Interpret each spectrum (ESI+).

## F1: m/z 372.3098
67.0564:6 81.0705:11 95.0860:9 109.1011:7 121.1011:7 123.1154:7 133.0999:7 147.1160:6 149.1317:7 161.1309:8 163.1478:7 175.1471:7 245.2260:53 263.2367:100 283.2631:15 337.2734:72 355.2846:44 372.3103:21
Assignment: The ion is C21H42NO4+. (p = 1.00). Elutes at 137 s.
Peak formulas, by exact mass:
- 81.0705 = C6H9+
- 95.0860 = C7H11+
- 109.1011 = C8H13+
- 121.1011 = C9H13+
- 123.1154 = C9H15+
- 133.0999 = C10H13+
- 147.1160 = C11H15+
- 149.1317 = C11H17+
- 161.1309 = C12H17+
- 163.1478 = C12H19+
- 175.1471 = C13H19+
- 245.2260 = C18H29+
- 263.2367 = C18H31O+
- 283.2631 = C18H35O2+
- 337.2734 = C21H37O3+
- 355.2846 = C21H39O4+
- 372.3103 = C21H42NO4+ (precursor)

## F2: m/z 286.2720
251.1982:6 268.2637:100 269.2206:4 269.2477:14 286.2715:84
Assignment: Likely formula C17H35NO2 ([M+H]+, ion C17H36NO2+). (p = 0.74). Elutes at 140 s.
Peak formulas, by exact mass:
- 268.2637 = C17H34NO+
- 269.2477 = C17H33O2+
- 286.2715 = C17H36NO2+ (precursor)

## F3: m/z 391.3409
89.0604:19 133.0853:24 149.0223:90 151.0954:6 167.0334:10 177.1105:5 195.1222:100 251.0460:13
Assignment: Likely formula C22H46O5 ([M+H]+, ion C22H47O5+). Likely class: Organooxygen compounds. (p = 0.91). Elutes at 157 s.
Ranked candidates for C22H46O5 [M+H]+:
- 2-[2-[2-(2-tetradecoxyethoxy)ethoxy]ethoxy]ethanol, CCCCCCCCCCCCCCOCCOCCOCCOCCO: 38%
- CCCCCCCCCCCCC(C)OCCOCCOCCOCCO (in silico): 3%
- not listed: 59%
Peak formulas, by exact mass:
- 151.0954 = C6H15O4+
- 195.1222 = C8H19O5+

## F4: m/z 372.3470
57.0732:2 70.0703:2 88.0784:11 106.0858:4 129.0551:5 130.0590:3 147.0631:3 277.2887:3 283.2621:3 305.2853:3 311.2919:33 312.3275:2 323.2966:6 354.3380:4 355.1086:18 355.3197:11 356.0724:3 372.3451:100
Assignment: Likely formula C22H45NO3 ([M+H]+, ion C22H46NO3+). Likely class: Fatty Acyls. (p = 0.91). Elutes at 230 s.
Ranked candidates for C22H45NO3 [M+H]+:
- N,N-bis(2-hydroxyethyl)octadecanamide, CCCCCCCCCCCCCCCCCC(=O)N(CCO)CCO: 36%
- 2-(2-hydroxyethylamino)ethyl octadecanoate, CCCCCCCCCCCCCCCCCC(=O)OCCNCCO: 11%
- not listed: 53%
Peak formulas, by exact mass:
- 106.0858 = C4H12NO2+
- 129.0551 = C6H9O3+
- 277.2887 = C20H37+
- 283.2621 = C18H35O2+
- 305.2853 = C21H37O+
- 311.2919 = C20H39O2+
- 312.3275 = C20H42NO+
- 354.3380 = C22H44NO2+
- 355.3197 = C22H43O3+
- 372.3451 = C22H46NO3+ (precursor)

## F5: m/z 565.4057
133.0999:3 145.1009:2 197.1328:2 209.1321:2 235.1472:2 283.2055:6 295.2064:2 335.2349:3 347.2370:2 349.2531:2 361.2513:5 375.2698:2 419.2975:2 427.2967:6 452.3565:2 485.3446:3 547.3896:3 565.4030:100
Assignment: The ion is C40H53O2+. Likely class: Prenol lipids. (p = 0.96). Elutes at 264 s.
Peak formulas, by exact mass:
- 133.0999 = C10H13+
- 145.1009 = C11H13+
- 197.1328 = C15H17+
- 209.1321 = C16H17+
- 235.1472 = C18H19+
- 283.2055 = C20H27O+
- 295.2064 = C21H27O+
- 335.2349 = C24H31O+
- 347.2370 = C25H31O+
- 349.2531 = C25H33O+
- 361.2513 = C26H33O+
- 375.2698 = C27H35O+
- 427.2967 = C31H39O+
- 547.3896 = C40H51O+
- 565.4030 = C40H53O2+ (precursor)

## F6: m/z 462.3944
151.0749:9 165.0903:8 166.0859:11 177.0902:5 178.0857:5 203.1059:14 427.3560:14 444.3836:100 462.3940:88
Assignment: Tentative composition C29H52NO3+. (p = 0.67). Elutes at 266 s.
Peak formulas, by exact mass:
- 151.0749 = C9H11O2+
- 165.0903 = C10H13O2+
- 166.0859 = C9H12NO2+
- 177.0902 = C11H13O2+
- 178.0857 = C10H12NO2+
- 203.1059 = C13H15O2+
- 427.3560 = C29H47O2+
- 444.3836 = C29H50NO2+
- 462.3940 = C29H52NO3+ (precursor)

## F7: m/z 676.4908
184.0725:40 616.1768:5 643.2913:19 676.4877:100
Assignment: [M+H]+ of PC 28:1, C36H70NO8P (rule-based lipid annotation). Sum composition; the individual chains are not resolved. Elutes at 287 s.
Peak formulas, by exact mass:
- 184.0725 = C5H15NO4P+
- 676.4877 = C36H71NO8P+ (precursor)

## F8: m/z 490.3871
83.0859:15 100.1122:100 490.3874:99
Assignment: The ion is C30H52NO4+. Likely class: Steroids and steroid derivatives. (p = 0.99). Elutes at 309 s.
Peak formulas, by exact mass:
- 83.0859 = C6H11+
- 100.1122 = C6H14N+
- 490.3874 = C30H52NO4+ (precursor)

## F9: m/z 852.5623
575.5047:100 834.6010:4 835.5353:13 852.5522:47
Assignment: Lipid: PI 34:2 (C43H79O13P, [M+NH4]+). Elutes at 315 s.
Peak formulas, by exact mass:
- 575.5047 = C37H67O4+
- 835.5353 = C43H80O13P+
- 852.5522 = C43H83NO13P+ (precursor)

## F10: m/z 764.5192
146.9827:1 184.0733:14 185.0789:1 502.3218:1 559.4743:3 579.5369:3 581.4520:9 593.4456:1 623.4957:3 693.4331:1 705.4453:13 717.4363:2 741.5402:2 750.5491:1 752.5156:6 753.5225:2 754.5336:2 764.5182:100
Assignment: The ion is C41H76NNaO8P+. (p = 0.97). Elutes at 337 s.
Peak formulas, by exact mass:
- 623.4957 = C39H68NaO4+
- 705.4453 = C38H67NaO8P+
- 764.5182 = C41H76NNaO8P+ (precursor)

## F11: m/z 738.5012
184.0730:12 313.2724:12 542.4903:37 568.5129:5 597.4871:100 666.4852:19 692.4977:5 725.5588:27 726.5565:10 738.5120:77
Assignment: The ion is C41H73NO8P+. Likely class: Glycerophospholipids. (p = 0.98). Elutes at 364 s.
Peak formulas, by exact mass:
- 184.0730 = C5H15NO4P+
- 313.2724 = C19H37O3+
- 542.4903 = C36H64NO2+
- 597.4871 = C39H65O4+
- 666.4852 = C38H69NO6P+
- 692.4977 = C40H71NO6P+
- 738.5120 = C41H73NO8P+ (precursor)

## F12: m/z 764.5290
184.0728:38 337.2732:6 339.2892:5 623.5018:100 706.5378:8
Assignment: Likely formula C43H74NO8P ([M+H]+, ion C43H75NO8P+). (p = 0.98). Elutes at 365 s.
Peak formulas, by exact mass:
- 184.0728 = C5H15NO4P+
- 337.2732 = C21H37O3+
- 339.2892 = C21H39O3+
- 623.5018 = C41H67O4+

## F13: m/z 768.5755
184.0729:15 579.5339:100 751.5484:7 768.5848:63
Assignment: phosphatidylglycerol (or its isomer BMP); PG 34:0; C40H79O10P; [M+NH4]+. Elutes at 383 s.
Peak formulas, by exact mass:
- 579.5339 = C37H71O4+
- 751.5484 = C40H80O10P+

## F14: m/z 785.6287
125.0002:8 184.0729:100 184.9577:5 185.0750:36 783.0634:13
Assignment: Not annotated. Elutes at 391 s.

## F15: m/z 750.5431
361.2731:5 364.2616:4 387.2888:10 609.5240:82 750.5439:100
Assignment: The ion is C43H77NO7P+. Likely class: Glycerophospholipids. (p = 1.00). Elutes at 402 s.
Peak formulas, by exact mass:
- 361.2731 = C23H37O3+
- 387.2888 = C25H39O3+
- 609.5240 = C41H69O3+
- 750.5439 = C43H77NO7P+ (precursor)

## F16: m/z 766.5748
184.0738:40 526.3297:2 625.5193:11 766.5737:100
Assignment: The ion is C44H81NO7P+. Likely class: Glycerophospholipids. (p = 0.99). Elutes at 403 s.
Peak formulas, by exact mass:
- 184.0738 = C5H15NO4P+
- 526.3297 = C28H49NO6P+
- 766.5737 = C44H81NO7P+ (precursor)

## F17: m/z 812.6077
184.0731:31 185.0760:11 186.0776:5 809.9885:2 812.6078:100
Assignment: [M+H]+ of PC 38:3, C46H86NO8P. (p = 0.99). Elutes at 419 s.
Peak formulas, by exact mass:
- 184.0731 = C5H15NO4P+
- 812.6078 = C46H87NO8P+ (precursor)

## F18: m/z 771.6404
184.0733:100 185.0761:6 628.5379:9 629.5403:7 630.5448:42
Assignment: sphingomyelin; SM 39:2;O2; C44H87N2O6P; [M+H]+. Elutes at 421 s.
Peak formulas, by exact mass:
- 184.0733 = C5H15NO4P+

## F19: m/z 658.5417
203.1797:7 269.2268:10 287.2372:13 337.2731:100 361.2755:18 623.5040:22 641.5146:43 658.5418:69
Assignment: Fragments are those of a diacylglycerol. Mass fits DG 18:2_20:4, C41H68O5, as [M+NH4]+. Double-bond positions are not determined. Elutes at 430 s.
Peak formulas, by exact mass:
- 203.1797 = C15H23+
- 269.2268 = C20H29+
- 287.2372 = C20H31O+
- 337.2731 = C21H37O3+
- 623.5040 = C41H67O4+
- 641.5146 = C41H69O5+
- 658.5418 = C41H72NO5+ (precursor)

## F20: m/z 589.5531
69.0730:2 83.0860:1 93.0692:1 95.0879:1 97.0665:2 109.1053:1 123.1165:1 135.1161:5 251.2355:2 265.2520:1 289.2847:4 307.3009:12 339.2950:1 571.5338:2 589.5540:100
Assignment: The ion is C39H73O3+. (p = 0.94). Elutes at 466 s.
Ranked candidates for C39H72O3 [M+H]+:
- 19-(hydroxymethyl)octatriaconta-9,29-diene-18,21-dione, CCCCCCCCC=CCCCCCCCC(=O)CC(CO)C(=O)CCCCCCCC=CCCCCCCCC: 8%
- [(Z)-octadec-9-enoyl] (Z)-2,2,3-trimethyloctadec-9-enoate, CCCCCCCCC=CCCCCCCCC(=O)OC(=O)C(C)(C)C(C)CCCCCC=CCCCCCCCC: 4%
- [(Z)-octadec-9-enoyl] (Z)-19-methylicos-9-enoate, CCCCCCCCC=CCCCCCCCC(=O)OC(=O)CCCCCCCC=CCCCCCCCCC(C)C: 4%
- not listed: 84%
Peak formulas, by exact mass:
- 83.0860 = C6H11+
- 93.0692 = C7H9+
- 123.1165 = C9H15+
- 135.1161 = C10H15+
- 251.2355 = C17H31O+
- 265.2520 = C18H33O+
- 307.3009 = C21H39O+
- 589.5540 = C39H73O3+ (precursor)

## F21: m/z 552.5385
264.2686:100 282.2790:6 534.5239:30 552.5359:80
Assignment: Likely formula C35H69NO3 ([M+H]+, ion C35H70NO3+). Likely class: Sphingolipids. (p = 1.00). Elutes at 468 s.
Peak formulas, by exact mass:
- 264.2686 = C18H34N+
- 282.2790 = C18H36NO+
- 534.5239 = C35H68NO2+
- 552.5359 = C35H70NO3+ (precursor)

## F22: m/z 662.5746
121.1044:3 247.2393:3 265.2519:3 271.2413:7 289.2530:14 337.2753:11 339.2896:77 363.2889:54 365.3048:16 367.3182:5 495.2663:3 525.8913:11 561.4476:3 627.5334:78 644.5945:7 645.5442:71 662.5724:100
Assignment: DG 18:1_20:3, C41H72O5, [M+NH4]+; diacylglycerol by its class-specific fragments. Elutes at 471 s.
Peak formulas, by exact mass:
- 265.2519 = C18H33O+
- 271.2413 = C20H31+
- 289.2530 = C20H33O+
- 339.2896 = C21H39O3+
- 363.2889 = C23H39O3+
- 365.3048 = C23H41O3+
- 367.3182 = C23H43O3+
- 561.4476 = C35H61O5+
- 627.5334 = C41H71O4+
- 645.5442 = C41H73O5+
- 662.5724 = C41H76NO5+ (precursor)

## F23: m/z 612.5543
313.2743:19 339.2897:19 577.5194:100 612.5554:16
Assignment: Likely formula C37H70O5 ([M+NH4]+, ion C37H74NO5+). (p = 0.91). Elutes at 481 s.
Peak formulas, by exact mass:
- 313.2743 = C19H37O3+
- 339.2897 = C21H39O3+
- 577.5194 = C37H69O4+
- 612.5554 = C37H74NO5+ (precursor)

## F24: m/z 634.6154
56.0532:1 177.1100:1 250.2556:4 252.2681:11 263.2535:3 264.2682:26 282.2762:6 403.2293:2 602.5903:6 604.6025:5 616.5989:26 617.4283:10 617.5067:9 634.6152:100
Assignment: Lipid: Cer 18:1;O2/23:1 (C41H79NO3, [M+H]+). Elutes at 482 s.
Peak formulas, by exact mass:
- 252.2681 = C17H34N+
- 264.2682 = C18H34N+
- 602.5903 = C40H76NO2+
- 604.6025 = C40H78NO2+
- 616.5989 = C41H78NO2+
- 634.6152 = C41H80NO3+ (precursor)

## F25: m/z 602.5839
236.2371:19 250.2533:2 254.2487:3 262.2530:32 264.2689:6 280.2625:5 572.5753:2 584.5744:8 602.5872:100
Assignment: The ion is C40H76NO2+. Likely class: Sphingolipids. (p = 0.99). Elutes at 483 s.
Peak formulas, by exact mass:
- 236.2371 = C16H30N+
- 250.2533 = C17H32N+
- 254.2487 = C16H32NO+
- 262.2530 = C18H32N+
- 264.2689 = C18H34N+
- 280.2625 = C18H34NO+
- 572.5753 = C39H74NO+
- 584.5744 = C40H74NO+
- 602.5872 = C40H76NO2+ (precursor)

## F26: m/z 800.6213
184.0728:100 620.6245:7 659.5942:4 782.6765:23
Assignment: Likely formula C45H86NO8P ([M+H]+, ion C45H87NO8P+). (p = 0.91). Elutes at 487 s.
Peak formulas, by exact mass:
- 184.0728 = C5H15NO4P+
- 659.5942 = C43H79O4+

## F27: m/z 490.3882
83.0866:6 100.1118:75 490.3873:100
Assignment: The ion is C30H52NO4+. Likely class: Steroids and steroid derivatives. (p = 0.99). Elutes at 497 s.
Peak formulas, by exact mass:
- 100.1118 = C6H14N+
- 490.3873 = C30H52NO4+ (precursor)

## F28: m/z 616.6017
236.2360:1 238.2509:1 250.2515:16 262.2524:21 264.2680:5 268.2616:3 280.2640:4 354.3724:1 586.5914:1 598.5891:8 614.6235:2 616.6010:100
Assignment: The ion is C41H78NO2+. Likely class: Fatty Acyls. (p = 1.00). Elutes at 497 s.
Peak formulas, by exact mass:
- 236.2360 = C16H30N+
- 238.2509 = C16H32N+
- 250.2515 = C17H32N+
- 262.2524 = C18H32N+
- 264.2680 = C18H34N+
- 268.2616 = C17H34NO+
- 280.2640 = C18H34NO+
- 354.3724 = C23H48NO+
- 586.5914 = C40H76NO+
- 598.5891 = C41H76NO+
- 616.6010 = C41H78NO2+ (precursor)

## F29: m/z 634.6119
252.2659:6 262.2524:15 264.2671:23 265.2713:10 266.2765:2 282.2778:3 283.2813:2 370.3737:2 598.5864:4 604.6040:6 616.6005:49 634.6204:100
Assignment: [M+H]+ of Cer 41:2;O2, C41H79NO3 (rule-based lipid annotation). Only the total of carbons and double bonds is known. Elutes at 504 s.
Peak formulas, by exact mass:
- 262.2524 = C18H32N+
- 264.2671 = C18H34N+
- 282.2778 = C18H36NO+
- 598.5864 = C41H76NO+
- 604.6040 = C40H78NO2+
- 616.6005 = C41H78NO2+

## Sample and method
Preparation in this study: Serum lipid extraction.
Sample: run type: pooled QC; method: LC-QTOF positive mode
Dataset: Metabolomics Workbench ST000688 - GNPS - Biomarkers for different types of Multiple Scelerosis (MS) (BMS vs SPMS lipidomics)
